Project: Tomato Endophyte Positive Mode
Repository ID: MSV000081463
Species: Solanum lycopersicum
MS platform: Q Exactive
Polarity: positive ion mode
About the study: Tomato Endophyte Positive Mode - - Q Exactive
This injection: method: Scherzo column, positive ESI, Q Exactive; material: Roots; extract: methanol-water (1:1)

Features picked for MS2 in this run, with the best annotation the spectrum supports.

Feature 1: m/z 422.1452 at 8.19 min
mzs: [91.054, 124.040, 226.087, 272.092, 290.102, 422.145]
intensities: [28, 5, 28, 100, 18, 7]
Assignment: Level 4: C20H24NO9+.
Peaks: 422.145 = C20H24NO9+ precursor; 290.102 = C15H16NO5+ (C5H8O4 lost); 272.092 = C15H14NO4+ (C5H10O5 lost); 226.087 = C14H12NO2+ (C6H12O7 lost); 91.054 = C7H7+

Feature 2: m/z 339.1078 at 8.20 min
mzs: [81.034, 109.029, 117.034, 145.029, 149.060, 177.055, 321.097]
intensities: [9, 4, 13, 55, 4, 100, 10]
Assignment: Composition C16H19O8+; not identified further. Estimated probability 1.00.
Peaks: 321.097 = C16H17O7+ (H2O lost); 177.055 = C10H9O3+ (C6H10O5 lost); 149.060 = C9H9O2+ (C7H10O6 lost); 145.029 = C9H5O2+ (C7H14O6 lost); 117.034 = C8H5O+; 109.029 = C6H5O2+; 81.034 = C5H5O+

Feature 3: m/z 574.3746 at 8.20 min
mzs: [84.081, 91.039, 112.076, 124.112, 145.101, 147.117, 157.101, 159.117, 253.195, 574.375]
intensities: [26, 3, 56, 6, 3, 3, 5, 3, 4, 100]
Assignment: Composition C33H52NO7+; not identified further. Estimated probability 0.93.
Peaks: 574.375 = C33H52NO7+ precursor; 253.195 = C19H25+; 159.117 = C12H15+; 157.101 = C12H13+; 147.117 = C11H15+; 145.101 = C11H13+; 124.112 = C8H14N+; 112.076 = C6H10NO+; 91.039 = C3H7O3+; 84.081 = C5H10N+

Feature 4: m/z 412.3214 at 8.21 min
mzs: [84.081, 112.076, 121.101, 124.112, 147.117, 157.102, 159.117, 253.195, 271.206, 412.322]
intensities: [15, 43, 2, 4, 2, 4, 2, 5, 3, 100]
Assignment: Composition C27H42NO2+; not identified further. Estimated probability 1.00.
Peaks: 412.322 = C27H42NO2+ precursor; 271.206 = C19H27O+ (C8H15NO lost); 253.195 = C19H25+ (C8H17NO2 lost); 159.117 = C12H15+; 157.102 = C12H13+; 147.117 = C11H15+; 124.112 = C8H14N+; 121.101 = C9H13+; 112.076 = C6H10NO+; 84.081 = C5H10N+

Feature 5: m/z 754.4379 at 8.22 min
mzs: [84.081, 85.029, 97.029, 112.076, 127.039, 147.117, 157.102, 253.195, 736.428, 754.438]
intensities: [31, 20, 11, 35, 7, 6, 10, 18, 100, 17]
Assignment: Likely formula C39H63NO13 ([M+H]+, ion C39H64NO13+). Class: Steroids and steroid derivatives. Estimated probability 0.99.
Possible structures for C39H63NO13 [M+H]+ (probability): CC1CNC2(OC3CC4C5CC=C6CC(OC7OC(CO)C(OC8OC(CO)C(O)C(O)C8O)C(O)C7O)CCC6(C)C5CCC4(C)C3C2C)C(O)C1 (in silico) (0.13); other (0.87)
Peaks: 754.438 = C39H64NO13+ precursor; 736.428 = C39H62NO12+ (H2O lost); 253.195 = C19H25+; 157.102 = C12H13+; 147.117 = C11H15+; 127.039 = C6H7O3+; 112.076 = C6H10NO+; 97.029 = C5H5O2+; 85.029 = C4H5O2+; 84.081 = C5H10N+

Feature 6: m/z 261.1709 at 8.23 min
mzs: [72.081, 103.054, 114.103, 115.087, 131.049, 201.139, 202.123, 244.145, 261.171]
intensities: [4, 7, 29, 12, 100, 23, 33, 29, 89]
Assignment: Likely formula C14H20N4O ([M+H]+, ion C14H21N4O+). Estimated probability 0.98.
Possible structures for C14H20N4O [M+H]+ (probability): N-[4-(diaminomethylideneamino)butyl]-3-phenylprop-2-enamide, N=C(N)NCCCCNC(=O)C=Cc1ccccc1 (in silico) (0.23); other (0.77)
Peaks: 261.171 = C14H21N4O+ precursor; 244.145 = C14H18N3O+ (NH3 lost); 202.123 = C13H16NO+ (CH5N3 lost); 201.139 = C13H17N2+ (CH4N2O lost); 131.049 = C9H7O+ (C5H14N4 lost); 115.087 = C5H11N2O+ (C9H10N2 lost); 114.103 = C5H12N3+ (C9H9NO lost); 103.054 = C8H7+ (C6H14N4O lost); 72.081 = C4H10N+ (C10H11N3O lost)

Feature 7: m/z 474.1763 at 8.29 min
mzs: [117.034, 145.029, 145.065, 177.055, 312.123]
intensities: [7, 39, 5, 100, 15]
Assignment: Tentative composition C24H28NO9+. Estimated probability 0.88.
Peaks: 312.123 = C18H18NO4+ (C6H10O5 lost); 177.055 = C10H9O3+; 145.065 = C10H9O+; 145.029 = C9H5O2+; 117.034 = C8H5O+

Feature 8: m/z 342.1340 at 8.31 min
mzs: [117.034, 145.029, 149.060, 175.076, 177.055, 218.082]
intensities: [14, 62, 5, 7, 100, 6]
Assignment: Composition C19H20NO5+; not identified further. Estimated probability 1.00.
Peaks: 218.082 = C12H12NO3+ (C7H8O2 lost); 177.055 = C10H9O3+ (C9H11NO2 lost); 175.076 = C11H11O2+ (C8H9NO3 lost); 149.060 = C9H9O2+ (C10H11NO3 lost); 145.029 = C9H5O2+ (C10H15NO3 lost); 117.034 = C8H5O+

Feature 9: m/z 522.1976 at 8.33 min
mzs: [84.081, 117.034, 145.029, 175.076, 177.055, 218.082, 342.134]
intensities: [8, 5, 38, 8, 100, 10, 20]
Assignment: Likely formula C25H31NO11 ([M+H]+, ion C25H32NO11+). Estimated probability 0.95.
Possible structures for C25H31NO11 [M+H]+ (probability): COc1cc(C=CC(=O)NCC(OC2OC(CO)C(O)C(O)C2O)c2ccc(O)c(OC)c2)ccc1O (in silico) (0.12); other (0.88)
Peaks: 342.134 = C19H20NO5+ (C6H12O6 lost); 218.082 = C12H12NO3+; 177.055 = C10H9O3+; 175.076 = C11H11O2+; 145.029 = C9H5O2+; 117.034 = C8H5O+; 84.081 = C5H10N+

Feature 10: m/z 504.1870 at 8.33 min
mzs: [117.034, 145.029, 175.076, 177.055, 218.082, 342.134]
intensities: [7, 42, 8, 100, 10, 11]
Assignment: Tentative composition C25H30NO10+. Estimated probability 0.89.
Peaks: 342.134 = C19H20NO5+ (C6H10O5 lost); 218.082 = C12H12NO3+; 177.055 = C10H9O3+; 175.076 = C11H11O2+; 145.029 = C9H5O2+; 117.034 = C8H5O+

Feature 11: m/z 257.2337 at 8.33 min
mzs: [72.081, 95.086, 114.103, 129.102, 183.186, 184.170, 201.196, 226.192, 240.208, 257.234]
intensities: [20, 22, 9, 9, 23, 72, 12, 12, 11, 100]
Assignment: Likely formula C13H28N4O ([M+H]+, ion C13H29N4O+). Estimated probability 0.83.
Peaks: 257.234 = C13H29N4O+ precursor; 240.208 = C13H26N3O+ (NH3 lost); 226.192 = C12H24N3O+ (CH5N lost); 201.196 = C11H25N2O+ (C2H4N2 lost); 184.170 = C11H22NO+ (C2H7N3 lost); 183.186 = C11H23N2+ (C2H6N2O lost); 129.102 = C6H13N2O+ (C7H16N2 lost); 114.103 = C5H12N3+ (C8H17NO lost); 95.086 = C7H11+ (C6H18N4O lost); 72.081 = C4H10N+ (C9H19N3O lost)

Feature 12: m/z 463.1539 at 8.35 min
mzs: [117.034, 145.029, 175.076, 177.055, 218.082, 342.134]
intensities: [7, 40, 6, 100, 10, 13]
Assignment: Likely formula C22H26N2O7S ([M+H]+, ion C22H27N2O7S+). Estimated probability 0.93.
Possible structures for C22H26N2O7S [M+H]+ (probability): COc1cc(C=CC(=O)NCC(SCC(N)C(=O)O)c2ccc(O)c(OC)c2)ccc1O (in silico) (0.14); other (0.86)
Peaks: 342.134 = C19H20NO5+ (C3H7NO2S lost); 218.082 = C12H12NO3+; 177.055 = C10H9O3+; 175.076 = C11H11O2+; 145.029 = C9H5O2+; 117.034 = C8H5O+

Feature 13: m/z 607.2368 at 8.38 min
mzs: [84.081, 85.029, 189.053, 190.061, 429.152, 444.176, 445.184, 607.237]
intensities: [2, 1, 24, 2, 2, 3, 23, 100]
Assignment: Likely formula C28H40O13 ([M+Na]+, ion C28H40NaO13+). Estimated probability 0.97.
Possible structures for C28H40O13 [M+Na]+ (probability): COc1cc(CC(CO)C(CO)Cc2cc(OC)c(OC3OC(CO)C(O)C(O)C3O)c(OC)c2)cc(OC)c1O (0.45); COCC(Cc1cc(OC)c(O)c(OC)c1)C(COC1OC(CO)C(O)C(O)C1O)Cc1cc(O)c(O)c(OC)c1 (0.04); COc1cc(CC(CO)C(COC2OC(CO)C(O)C(O)C2O)Cc2cc(OC)c(O)c(OC)c2)cc(OC)c1O (0.03); other (0.48)
Peaks: 607.237 = C28H40NaO13+ precursor; 445.184 = C22H30NaO8+ (C6H10O5 lost); 444.176 = C22H29NaO8+•; 429.152 = C21H26NaO8+ (C7H14O5 lost); 190.061 = C9H11NaO3+•; 189.053 = C9H10NaO3+; 85.029 = C4H5O2+

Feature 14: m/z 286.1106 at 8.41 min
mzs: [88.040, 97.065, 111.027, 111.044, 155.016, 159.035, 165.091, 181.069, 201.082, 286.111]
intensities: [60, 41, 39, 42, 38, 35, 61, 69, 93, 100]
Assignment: Likely formula C13H19NO4S ([M+H]+, ion C13H20NO4S+). Estimated probability 0.72.
Peaks: 286.111 = C13H20NO4S+ precursor; 181.069 = C10H13OS+ (C3H7NO3 lost); 165.091 = C10H13O2+ (C3H7NO2S lost); 155.016 = C7H7O2S+ (C6H13NO2 lost); 111.044 = C6H7O2+ (C7H13NO2S lost); 111.027 = C6H7S+ (C7H13NO4 lost); 97.065 = C6H9O+ (C7H11NO3S lost); 88.040 = C3H6NO2+ (C10H14O2S lost)

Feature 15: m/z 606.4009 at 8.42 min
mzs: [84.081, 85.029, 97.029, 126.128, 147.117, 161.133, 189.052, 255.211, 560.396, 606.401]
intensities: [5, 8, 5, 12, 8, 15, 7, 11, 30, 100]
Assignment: Composition C34H56NO8+; not identified further. Class: Steroids and steroid derivatives. Estimated probability 0.93.
Peaks: 606.401 = C34H56NO8+ precursor; 560.396 = C33H54NO6+ (CH2O2 lost); 255.211 = C19H27+; 161.133 = C12H17+; 147.117 = C11H15+; 126.128 = C8H16N+; 97.029 = C5H5O2+; 85.029 = C4H5O2+; 84.081 = C5H10N+

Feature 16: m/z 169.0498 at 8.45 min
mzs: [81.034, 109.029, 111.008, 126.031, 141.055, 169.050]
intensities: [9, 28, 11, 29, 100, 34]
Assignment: Likely formula C8H8O4 ([M+H]+, ion C8H9O4+). Estimated probability 0.84.
Possible structures for C8H8O4 [M+H]+ (probability): 2,6-Dimethoxyquinone, COC1=CC(=O)C=C(OC)C1=O (0.30); 2,5-Dimethoxy-1,4-benzoquinone, COC1=CC(=O)C(OC)=CC1=O (0.17); 4,5-dimethoxycyclohexa-3,5-diene-1,2-dione, COC1=CC(=O)C(=O)C=C1OC (0.09); 3,5-dimethoxycyclohexa-3,5-diene-1,2-dione, COC1=CC(=O)C(=O)C(OC)=C1 (0.05); other (0.39)
Peaks: 169.050 = C8H9O4+ precursor; 141.055 = C7H9O3+ (CO lost); 126.031 = C6H6O3+•; 111.008 = C5H3O3+ (C3H6O lost); 109.029 = C6H5O2+ (C2H4O2 lost); 81.034 = C5H5O+ (C3H4O3 lost)

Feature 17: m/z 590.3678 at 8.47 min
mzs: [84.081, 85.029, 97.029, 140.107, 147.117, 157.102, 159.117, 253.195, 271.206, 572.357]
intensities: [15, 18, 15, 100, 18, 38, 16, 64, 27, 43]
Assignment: Likely formula C33H51NO8 ([M+H]+, ion C33H52NO8+). Estimated probability 0.98.
Peaks: 572.357 = C33H50NO7+ (H2O lost); 271.206 = C19H27O+; 253.195 = C19H25+; 159.117 = C12H15+; 157.102 = C12H13+; 147.117 = C11H15+; 140.107 = C8H14NO+; 97.029 = C5H5O2+; 85.029 = C4H5O2+; 84.081 = C5H10N+

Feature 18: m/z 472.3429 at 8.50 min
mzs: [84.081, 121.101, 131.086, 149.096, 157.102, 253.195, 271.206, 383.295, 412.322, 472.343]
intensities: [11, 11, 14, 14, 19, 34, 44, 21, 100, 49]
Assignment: Composition C29H46NO4+; not identified further. Estimated probability 1.00.
Peaks: 472.343 = C29H46NO4+ precursor; 412.322 = C27H42NO2+ (C2H4O2 lost); 383.295 = C26H39O2+ (C3H7NO2 lost); 271.206 = C19H27O+; 253.195 = C19H25+; 157.102 = C12H13+; 149.096 = C10H13O+; 131.086 = C10H11+; 121.101 = C9H13+; 84.081 = C5H10N+

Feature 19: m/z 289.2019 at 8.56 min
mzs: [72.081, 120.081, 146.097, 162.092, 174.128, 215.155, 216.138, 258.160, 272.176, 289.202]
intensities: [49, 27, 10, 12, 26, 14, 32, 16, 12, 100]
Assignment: Formula C16H24N4O ([M+H]+), rings plus double bonds: 7. No structure assigned.
Peaks: 289.202 = C16H25N4O+ precursor; 272.176 = C16H22N3O+ (NH3 lost); 258.160 = C15H20N3O+ (CH5N lost); 216.138 = C14H18NO+ (C2H7N3 lost); 215.155 = C14H19N2+ (C2H6N2O lost); 174.128 = C12H16N+ (C4H9N3O lost); 162.092 = C10H12NO+ (C6H13N3 lost); 146.097 = C10H12N+ (C6H13N3O lost); 120.081 = C8H10N+ (C8H15N3O lost); 72.081 = C4H10N+

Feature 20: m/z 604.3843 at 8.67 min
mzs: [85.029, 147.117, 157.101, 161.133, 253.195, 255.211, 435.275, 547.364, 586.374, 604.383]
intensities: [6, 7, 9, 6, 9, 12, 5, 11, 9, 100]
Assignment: Likely formula C34H53NO8 ([M+H]+, ion C34H54NO8+). Class: Steroids and steroid derivatives. Estimated probability 0.75.
Peaks: 604.383 = C34H54NO8+ precursor; 586.374 = C34H52NO7+ (H2O lost); 547.364 = C32H51O7+ (C2H3NO lost); 435.275 = C25H39O6+ (C9H15NO2 lost); 255.211 = C19H27+; 253.195 = C19H25+; 161.133 = C12H17+; 157.101 = C12H13+; 147.117 = C11H15+; 85.029 = C4H5O2+

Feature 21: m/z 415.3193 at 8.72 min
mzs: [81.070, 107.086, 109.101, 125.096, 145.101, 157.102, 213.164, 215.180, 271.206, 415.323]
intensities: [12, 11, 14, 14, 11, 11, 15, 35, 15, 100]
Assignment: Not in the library, but it fragments like Solasodine (CC1CCC2(NC1)OC1CC3C4CC=C5CC(O)CCC5(C)C4CCC3(C)C1C2C) offset by +0.9840 = +O -HN. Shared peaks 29, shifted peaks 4. So [M+H]+ of C27H42O3. The formula is firmer than the structure.
Peaks: 415.323 = C27H43O3+ precursor; 271.206 = C19H27O+ (C8H16O2 lost); 213.164 = C16H21+; 157.102 = C12H13+; 145.101 = C11H13+; 125.096 = C8H13O+; 109.101 = C8H13+; 107.086 = C8H11+; 81.070 = C6H9+

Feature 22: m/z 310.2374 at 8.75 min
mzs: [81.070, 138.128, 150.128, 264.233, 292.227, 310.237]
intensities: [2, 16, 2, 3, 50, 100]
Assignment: Composition C18H32NO3+; not identified further. Estimated probability 0.99.
Peaks: 310.237 = C18H32NO3+ precursor; 292.227 = C18H30NO2+ (H2O lost); 264.233 = C17H30NO+ (CH2O2 lost); 150.128 = C10H16N+ (C8H16O3 lost); 138.128 = C9H16N+ (C9H16O3 lost); 81.070 = C6H9+

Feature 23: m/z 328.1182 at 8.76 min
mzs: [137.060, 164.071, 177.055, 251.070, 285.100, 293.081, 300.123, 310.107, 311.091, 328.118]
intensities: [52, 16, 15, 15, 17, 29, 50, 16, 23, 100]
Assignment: Tentative composition C18H18NO5+. Estimated probability 0.82.
Peaks: 328.118 = C18H18NO5+ precursor; 311.091 = C18H15O5+ (NH3 lost); 310.107 = C18H16NO4+ (H2O lost); 300.123 = C17H18NO4+ (CO lost); 293.081 = C18H13O4+ (H2O + NH3 lost); 285.100 = C16H15NO4+•; 251.070 = C16H11O3+ (C2H7NO2 lost); 177.055 = C10H9O3+ (C8H9NO2 lost); 164.071 = C9H10NO2+ (C9H8O3 lost); 137.060 = C8H9O2+ (C10H9NO3 lost)

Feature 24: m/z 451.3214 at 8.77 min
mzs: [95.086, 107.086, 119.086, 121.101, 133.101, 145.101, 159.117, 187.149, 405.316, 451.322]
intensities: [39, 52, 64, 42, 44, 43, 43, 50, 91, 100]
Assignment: Composition C30H43O3+; not identified further. Estimated probability 1.00.
Peaks: 451.322 = C30H43O3+ precursor; 405.316 = C29H41O+ (CH2O2 lost); 187.149 = C14H19+; 159.117 = C12H15+; 145.101 = C11H13+; 133.101 = C10H13+; 121.101 = C9H13+; 119.086 = C9H11+; 107.086 = C8H11+; 95.086 = C7H11+

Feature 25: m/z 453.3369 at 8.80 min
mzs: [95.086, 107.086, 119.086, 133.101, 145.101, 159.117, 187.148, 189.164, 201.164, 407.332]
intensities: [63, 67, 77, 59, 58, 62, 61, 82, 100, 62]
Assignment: Composition C30H45O3+; not identified further. Estimated probability 1.00.
Peaks: 407.332 = C29H43O+ (CH2O2 lost); 201.164 = C15H21+; 189.164 = C14H21+; 187.148 = C14H19+; 159.117 = C12H15+; 145.101 = C11H13+; 133.101 = C10H13+; 119.086 = C9H11+; 107.086 = C8H11+; 95.086 = C7H11+

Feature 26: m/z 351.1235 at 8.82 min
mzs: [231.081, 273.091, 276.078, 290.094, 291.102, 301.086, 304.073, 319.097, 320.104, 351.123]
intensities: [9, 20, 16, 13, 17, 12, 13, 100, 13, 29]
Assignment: Composition C21H19O5+; not identified further. Estimated probability 1.00.
Peaks: 351.123 = C21H19O5+ precursor; 320.104 = C20H16O4+•; 319.097 = C20H15O4+ (CH4O lost); 304.073 = C19H12O4+•; 301.086 = C20H13O3+ (CH6O2 lost); 291.102 = C19H15O3+ (C2H4O2 lost); 290.094 = C19H14O3+•; 276.078 = C18H12O3+•; 273.091 = C19H13O2+ (C2H6O3 lost); 231.081 = C17H11O+ (C4H8O4 lost)

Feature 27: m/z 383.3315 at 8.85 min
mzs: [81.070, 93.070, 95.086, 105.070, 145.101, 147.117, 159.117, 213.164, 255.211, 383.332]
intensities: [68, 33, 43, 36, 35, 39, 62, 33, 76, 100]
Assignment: Composition C27H43O+; not identified further. Estimated probability 1.00.
Peaks: 383.332 = C27H43O+ precursor; 255.211 = C19H27+ (C8H16O lost); 213.164 = C16H21+ (C11H22O lost); 159.117 = C12H15+; 147.117 = C11H15+; 145.101 = C11H13+; 105.070 = C8H9+; 95.086 = C7H11+; 93.070 = C7H9+; 81.070 = C6H9+

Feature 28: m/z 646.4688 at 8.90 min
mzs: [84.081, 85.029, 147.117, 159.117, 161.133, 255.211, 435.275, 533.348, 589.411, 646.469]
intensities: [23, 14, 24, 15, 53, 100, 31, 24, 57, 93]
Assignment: Tentative composition C38H64NO7+. Estimated probability 0.58.
Peaks: 646.469 = C38H64NO7+ precursor; 589.411 = C35H57O7+ (C3H7N lost); 533.348 = C31H49O7+ (C7H15N lost); 435.275 = C25H39O6+; 255.211 = C19H27+; 161.133 = C12H17+; 159.117 = C12H15+; 147.117 = C11H15+; 85.029 = C4H5O2+; 84.081 = C5H10N+

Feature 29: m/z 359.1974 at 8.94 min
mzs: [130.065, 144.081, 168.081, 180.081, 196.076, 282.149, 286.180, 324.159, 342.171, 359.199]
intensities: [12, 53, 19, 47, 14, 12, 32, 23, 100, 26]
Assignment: Tentative composition C20H27N2O4+. Estimated probability 0.78.
Peaks: 359.199 = C20H27N2O4+ precursor; 342.171 = C20H24NO4+ (NH3 lost); 324.159 = C20H22NO3+ (H2O + NH3 lost); 286.180 = C18H24NO2+ (C2H3NO2 lost); 282.149 = C18H20NO2+ (C2H7NO2 lost); 196.076 = C13H10NO+ (C7H17NO3 lost); 180.081 = C13H10N+ (C7H17NO4 lost); 168.081 = C12H10N+ (C8H17NO4 lost); 144.081 = C10H10N+; 130.065 = C9H8N+

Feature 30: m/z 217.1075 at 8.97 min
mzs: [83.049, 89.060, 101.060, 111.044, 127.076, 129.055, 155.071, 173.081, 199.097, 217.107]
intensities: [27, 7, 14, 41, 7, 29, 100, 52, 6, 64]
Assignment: Composition C10H17O5+; not identified further. Estimated probability 0.99.
Peaks: 217.107 = C10H17O5+ precursor; 199.097 = C10H15O4+ (H2O lost); 173.081 = C8H13O4+ (C2H4O lost); 155.071 = C8H11O3+ (C2H6O2 lost); 129.055 = C6H9O3+ (C4H8O2 lost); 127.076 = C7H11O2+ (C3H6O3 lost); 111.044 = C6H7O2+ (C4H10O3 lost); 101.060 = C5H9O2+ (C5H8O3 lost); 89.060 = C4H9O2+ (C6H8O3 lost); 83.049 = C5H7O+ (C5H10O4 lost)

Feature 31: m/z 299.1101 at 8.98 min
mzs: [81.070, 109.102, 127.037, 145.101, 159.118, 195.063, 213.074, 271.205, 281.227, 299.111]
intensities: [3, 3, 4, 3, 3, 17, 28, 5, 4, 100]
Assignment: Likely formula C12H20O7 ([M+Na]+, ion C12H20NaO7+). Estimated probability 0.98.
Possible structures for C12H20O7 [M+Na]+ (probability): 3R-[3R-(3R-Hydroxybutyryloxy)-butyryloxy)buteric acid, CC(O)CC(=O)OC(C)CC(=O)OC(C)CC(=O)O (0.36); other (0.64)
Peaks: 299.111 = C12H20NaO7+ precursor; 213.074 = C8H14NaO5+ (C4H6O2 lost); 195.063 = C8H12NaO4+ (C4H8O3 lost); 145.101 = C11H13+ (CH7NaO7 lost); 127.037 = C4H8NaO3+ (C8H12O4 lost); 109.102 = C8H13+ (C4H7NaO7 lost); 81.070 = C6H9+

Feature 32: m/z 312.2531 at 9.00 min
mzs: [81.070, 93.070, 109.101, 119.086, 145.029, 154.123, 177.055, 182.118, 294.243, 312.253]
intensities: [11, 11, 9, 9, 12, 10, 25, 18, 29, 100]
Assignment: Composition C18H34NO3+; not identified further. Estimated probability 0.91.
Peaks: 312.253 = C18H34NO3+ precursor; 294.243 = C18H32NO2+ (H2O lost); 182.118 = C10H16NO2+ (C8H18O lost); 154.123 = C9H16NO+ (C9H18O2 lost); 119.086 = C9H11+ (C9H23NO3 lost); 109.101 = C8H13+; 93.070 = C7H9+; 81.070 = C6H9+

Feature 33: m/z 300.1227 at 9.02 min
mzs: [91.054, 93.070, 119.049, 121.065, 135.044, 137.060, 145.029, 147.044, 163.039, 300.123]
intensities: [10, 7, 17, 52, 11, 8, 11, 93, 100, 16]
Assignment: Tentative: n-trans-caffeoyltyramine (C17H17NO4, [M+H]+), C(CNC(=O)C=Cc1ccc(O)c(O)c1)c1ccc(O)cc1, or a close isomer.
Peaks: 300.123 = C17H18NO4+ precursor; 163.039 = C9H7O3+ (C8H11NO lost); 145.029 = C9H5O2+ (C8H13NO2 lost); 135.044 = C8H7O2+ (C9H11NO2 lost); 121.065 = C8H9O+ (C9H9NO3 lost); 93.070 = C7H9+; 91.054 = C7H7+

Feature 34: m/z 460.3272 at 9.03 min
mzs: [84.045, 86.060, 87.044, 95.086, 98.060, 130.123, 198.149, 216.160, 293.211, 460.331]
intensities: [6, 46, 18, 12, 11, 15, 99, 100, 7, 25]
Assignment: Tentative composition C24H46NO7+. Estimated probability 0.89.
Peaks: 460.331 = C24H46NO7+ precursor; 216.160 = C11H22NO3+; 198.149 = C11H20NO2+; 130.123 = C7H16NO+; 98.060 = C5H8NO+; 95.086 = C7H11+; 87.044 = C4H7O2+; 86.060 = C4H8NO+; 84.045 = C4H6NO+

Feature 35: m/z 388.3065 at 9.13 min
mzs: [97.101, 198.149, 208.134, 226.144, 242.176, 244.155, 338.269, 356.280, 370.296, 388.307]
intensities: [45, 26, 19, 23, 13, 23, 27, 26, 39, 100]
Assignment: Likely formula C21H41NO5 ([M+H]+, ion C21H42NO5+). Estimated probability 0.86.
Peaks: 388.307 = C21H42NO5+ precursor; 370.296 = C21H40NO4+ (H2O lost); 356.280 = C20H38NO4+ (CH4O lost); 338.269 = C20H36NO3+ (CH6O2 lost); 244.155 = C12H22NO4+ (C9H20O lost); 242.176 = C13H24NO3+ (C8H18O2 lost); 208.134 = C12H18NO2+ (C9H24O3 lost); 198.149 = C11H20NO2+ (C10H22O3 lost); 97.101 = C7H13+

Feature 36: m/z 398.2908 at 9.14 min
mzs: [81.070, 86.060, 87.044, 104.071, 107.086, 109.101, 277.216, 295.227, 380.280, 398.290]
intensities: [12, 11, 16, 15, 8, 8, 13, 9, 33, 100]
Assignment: Composition C22H40NO5+; not identified further. Estimated probability 0.99.
Peaks: 398.290 = C22H40NO5+ precursor; 380.280 = C22H38NO4+ (H2O lost); 295.227 = C18H31O3+ (C4H9NO2 lost); 277.216 = C18H29O2+ (C4H11NO3 lost); 109.101 = C8H13+; 107.086 = C8H11+; 104.071 = C4H10NO2+; 87.044 = C4H7O2+; 86.060 = C4H8NO+; 81.070 = C6H9+

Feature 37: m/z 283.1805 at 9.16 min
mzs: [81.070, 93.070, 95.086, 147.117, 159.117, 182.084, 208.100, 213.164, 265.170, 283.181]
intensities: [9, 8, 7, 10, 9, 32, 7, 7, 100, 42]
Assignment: Likely formula C18H22N2O ([M+H]+, ion C18H23N2O+). Estimated probability 0.82.
Possible structures for C18H22N2O [M+H]+ (probability): CCCCCCC(O)c1nccc2c1[nH]c1ccccc12 (in silico) (0.08); CCCCCC(O)Cc1nccc2c1[nH]c1ccccc12 (in silico) (0.04); other (0.88)
Peaks: 283.181 = C18H23N2O+ precursor; 265.170 = C18H21N2+ (H2O lost); 213.164 = C16H21+ (C2H2N2O lost); 182.084 = C12H10N2+•; 159.117 = C12H15+ (C6H8N2O lost); 147.117 = C11H15+ (C7H8N2O lost); 95.086 = C7H11+ (C11H12N2O lost); 93.070 = C7H9+ (C11H14N2O lost); 81.070 = C6H9+

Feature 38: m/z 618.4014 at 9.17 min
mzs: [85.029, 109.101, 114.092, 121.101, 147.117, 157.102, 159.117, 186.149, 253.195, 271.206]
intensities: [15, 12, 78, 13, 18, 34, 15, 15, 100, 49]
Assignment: Likely formula C35H55NO8 ([M+H]+, ion C35H56NO8+). Estimated probability 0.98.
Possible structures for C35H55NO8 [M+H]+ (probability): CC(=O)N1CC(C)CCC12OC1CC3C4CC=C5CC(OC6OC(CO)C(O)C(O)C6O)CCC5(C)C4CCC3(C)C1C2C (in silico) (0.21); other (0.79)
Peaks: 271.206 = C19H27O+; 253.195 = C19H25+; 186.149 = C10H20NO2+; 159.117 = C12H15+; 157.102 = C12H13+; 147.117 = C11H15+; 121.101 = C9H13+; 114.092 = C6H12NO+; 109.101 = C8H13+; 85.029 = C4H5O2+
